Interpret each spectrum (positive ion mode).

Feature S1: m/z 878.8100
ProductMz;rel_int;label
95.085;30;C7H11+
97.101;15;C7H13+
109.101;21;C8H13+
111.116;9;C8H15+
121.101;11;C9H13+
123.116;14;C9H15+
135.116;12;C10H15+
137.132;8;C10H17+
149.132;5;C11H17+
151.148;5;C11H19+
165.163;3;
184.072;9;
239.236;11;C16H31O+
247.241;6;C18H31+
265.251;23;C18H33O+
266.255;4;
267.268;7;C18H35O+
577.516;100;C37H69O4+
578.520;21;
579.530;98;C37H71O4+
604.535;12;
605.547;100;C39H73O4+
Result: Level 3: TG 52:1 | C55H104O6 | [M+NH4]+. Only the total of carbons and double bonds is known. It comes off at 72.2 min.

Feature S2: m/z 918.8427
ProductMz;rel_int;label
95.085;22;C7H11+
97.101;11;C7H13+
109.101;15;C8H13+
121.100;12;C9H13+
123.115;8;
135.117;6;C10H15+
147.912;5;
227.942;6;
265.251;14;C18H33O+
274.847;5;
281.285;6;
325.870;5;
479.782;5;
546.267;5;
558.188;5;
603.532;41;C39H71O4+
605.544;30;
617.545;28;
619.564;100;C40H75O4+
749.607;6;
857.858;5;
872.756;6;
Result: Level 3: TG 55:2 | C58H108O6 | [M+NH4]+. It comes off at 71.8 min.

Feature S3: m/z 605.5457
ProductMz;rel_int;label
93.070;15;C7H9+
95.085;100;C7H11+
96.089;7;
97.101;51;C7H13+
107.085;14;C8H11+
109.101;69;C8H13+
110.104;5;
111.117;24;C8H15+
121.101;40;C9H13+
123.116;30;C9H15+
125.132;4;C9H17+
135.116;39;C10H15+
137.132;13;C10H17+
149.132;18;C11H17+
151.148;9;C11H19+
153.127;5;C10H17O+
163.147;7;C12H19+
165.163;7;C12H21+
247.241;13;C18H31+
265.252;21;C18H33O+
267.267;8;C18H35O+
605.548;60;precursor
Result: Composition C39H73O4+; not identified further. Class: Glycerolipids. It comes off at 71.6 min.

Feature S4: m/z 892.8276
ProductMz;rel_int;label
95.085;33;C7H11+
97.101;17;C7H13+
109.101;24;C8H13+
111.116;10;C8H15+
121.101;9;C9H13+
123.117;15;C9H15+
135.116;9;C10H15+
137.132;8;C10H17+
149.132;5;C11H17+
151.148;5;C11H19+
239.236;7;C16H31O+
247.241;6;C18H31+
253.251;5;C17H33O+
265.252;20;C18H33O+
267.266;4;C18H35O+
577.516;56;C37H69O4+
579.532;12;C37H71O4+
591.533;83;C38H71O4+
593.548;100;C38H73O4+
605.548;61;C39H73O4+
607.565;4;
619.564;67;C40H75O4+
Result: Level 3: TG 53:1 | C56H106O6 | [M+NH4]+. Sum composition; the individual chains are not resolved. It comes off at 71.9 min.

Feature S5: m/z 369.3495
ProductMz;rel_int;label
95.085;6;C7H11+
109.101;8;C8H13+
121.101;4;C9H13+
123.116;5;C9H15+
133.101;3;C10H13+
135.116;13;C10H15+
147.116;16;C11H15+
149.132;6;C11H17+
161.132;16;C12H17+
175.147;7;C13H19+
189.163;6;C14H21+
203.179;4;C15H23+
215.178;6;C16H23+
229.194;3;C17H25+
233.225;5;C17H29+
243.210;6;C18H27+
247.241;3;C18H31+
257.225;5;C19H29+
259.241;7;C19H31+
273.257;4;C20H33+ loss of C7H12
287.272;5;C21H35+ loss of C6H10
369.350;100;precursor
Result: Composition C27H45+; not identified further. Class: Steroids and steroid derivatives. It comes off at 72.2 min.

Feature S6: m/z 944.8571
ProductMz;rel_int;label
95.085;35;C7H11+
97.101;16;C7H13+
109.101;31;C8H13+
111.116;8;C8H15+
121.101;14;C9H13+
123.116;16;C9H15+
135.116;10;C10H15+
137.132;10;C10H17+
247.238;7;
263.237;11;C18H31O+
265.252;13;C18H33O+
497.554;7;
575.512;11;
601.515;44;C39H69O4+
603.531;24;C39H71O4+
617.550;28;C40H73O4+
619.566;8;C40H75O4+
629.545;11;
631.557;12;
645.578;100;C42H77O4+
647.594;84;C42H79O4+
671.595;9;C44H79O4+
Result: Level 3: TG 57:3 | C60H110O6 | [M+NH4]+. Only the total of carbons and double bonds is known. It comes off at 71.9 min.

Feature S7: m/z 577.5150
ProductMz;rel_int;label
93.070;19;C7H9+
95.085;100;C7H11+
97.065;3;
97.101;38;C7H13+
107.085;17;C8H11+
109.101;62;C8H13+
111.080;4;C7H11O+
111.117;13;C8H15+
121.101;39;C9H13+
123.117;25;C9H15+
135.117;33;C10H15+
137.132;8;C10H17+
139.111;3;
149.132;14;C11H17+
151.148;5;C11H19+
153.127;3;
163.148;5;C12H19+
165.163;4;C12H21+
239.236;4;C16H31O+
247.242;6;C18H31+
265.252;8;C18H33O+
577.515;10;precursor
Result: Composition C37H69O4+; not identified further. Class: Glycerolipids. It comes off at 71.7 min.

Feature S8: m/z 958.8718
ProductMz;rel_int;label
95.085;26;C7H11+
97.101;14;C7H13+
107.085;3;
109.101;18;C8H13+
111.116;8;C8H15+
121.101;14;C9H13+
123.117;11;C9H15+
135.116;13;C10H15+
137.132;5;C10H17+
149.132;7;C11H17+
151.148;4;
163.147;4;
247.241;5;C18H31+
265.252;22;C18H33O+
293.283;9;C20H37O+
321.312;5;
575.505;4;
577.516;5;C37H69O4+
603.531;43;C39H71O4+
631.563;55;C41H75O4+
659.594;100;C43H79O4+
685.612;5;C45H81O4+
Result: triacylglycerol; TG 58:3; C61H112O6; [M+NH4]+. It comes off at 72.0 min.

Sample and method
Source: Mus musculus
Mass spectrometer: LTQ Orbitrap Velos
Sample metadata: material: lung; time: 1 days; method: lipidomics LC-MS/MS positive mode, LTQ Orbitrap Velos
Data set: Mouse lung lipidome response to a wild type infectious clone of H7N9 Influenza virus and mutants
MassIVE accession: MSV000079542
